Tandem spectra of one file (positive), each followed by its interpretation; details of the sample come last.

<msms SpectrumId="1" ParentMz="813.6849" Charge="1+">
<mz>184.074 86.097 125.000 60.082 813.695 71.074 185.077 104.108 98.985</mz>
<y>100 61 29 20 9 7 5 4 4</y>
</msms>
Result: Fragments are those of a sphingomyelin. Mass fits SM 42:2;O2, C47H93N2O6P, as [M+H]+. Sum composition; the individual chains are not resolved. Retention 731 s.
Peak formulas, by exact mass: m/z 60.082 C3H10N+ | m/z 86.097 C5H12N+ | m/z 104.108 C5H14NO+ | m/z 125.000 C2H6O4P+ | m/z 184.074 C5H15NO4P+ | m/z 813.695 precursor

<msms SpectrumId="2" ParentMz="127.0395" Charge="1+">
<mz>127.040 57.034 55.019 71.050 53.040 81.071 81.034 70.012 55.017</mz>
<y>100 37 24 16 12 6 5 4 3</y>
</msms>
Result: Ion formula probably C6H7O3+. Retention 731 s.
Peak formulas, by exact mass: m/z 53.040 C4H5+ loss of C2H2O3 | m/z 55.019 C3H3O+ loss of C3H4O2 | m/z 57.034 C3H5O+ loss of C3H2O2 | m/z 71.050 C4H7O+ loss of C2O2 | m/z 81.034 C5H5O+ loss of CH2O2 | m/z 127.040 precursor

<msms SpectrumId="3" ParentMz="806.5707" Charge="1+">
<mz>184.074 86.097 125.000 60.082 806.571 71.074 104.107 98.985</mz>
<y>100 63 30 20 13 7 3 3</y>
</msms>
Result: [M+H]+ of PC 38:6, C46H80NO8P. Retention 732 s.
Peak formulas, by exact mass: m/z 60.082 C3H10N+ | m/z 86.097 C5H12N+ | m/z 125.000 C2H6O4P+ | m/z 184.074 C5H15NO4P+ | m/z 806.571 precursor

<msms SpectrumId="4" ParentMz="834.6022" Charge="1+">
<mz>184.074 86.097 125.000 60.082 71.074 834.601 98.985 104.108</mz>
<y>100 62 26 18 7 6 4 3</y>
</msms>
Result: phosphatidylcholine; PC 40:6; C48H84NO8P; [M+H]+. Retention 732 s.
Peak formulas, by exact mass: m/z 60.082 C3H10N+ | m/z 86.097 C5H12N+ | m/z 125.000 C2H6O4P+ | m/z 184.074 C5H15NO4P+ | m/z 834.601 precursor

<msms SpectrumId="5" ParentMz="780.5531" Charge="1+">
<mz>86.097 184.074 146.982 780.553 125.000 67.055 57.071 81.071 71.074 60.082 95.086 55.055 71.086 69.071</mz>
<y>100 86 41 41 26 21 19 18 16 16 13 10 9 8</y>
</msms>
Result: [M+Na]+ of PC 34:2, C42H80NO8P. This ion alone may not settle the call. Retention 734 s.
Peak formulas, by exact mass: m/z 55.055 C4H7+ | m/z 57.071 C4H9+ | m/z 60.082 C3H10N+ | m/z 67.055 C5H7+ | m/z 69.071 C5H9+ | m/z 71.086 C5H11+ | m/z 81.071 C6H9+ | m/z 86.097 C5H12N+ | m/z 95.086 C7H11+ | m/z 146.982 C2H5NaO4P+ | m/z 780.553 precursor

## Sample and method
Organism: Mus musculus
Instrument: Q Exactive
Preparation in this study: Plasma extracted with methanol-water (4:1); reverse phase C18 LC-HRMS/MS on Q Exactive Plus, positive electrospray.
Health: healthy
Treatment: antibiotics
Material: blood plasma
Strain: C57Bl/6j
Extract: methanol-water (4:1)
Method: C18 positive, Q Exactive Plus
Dataset: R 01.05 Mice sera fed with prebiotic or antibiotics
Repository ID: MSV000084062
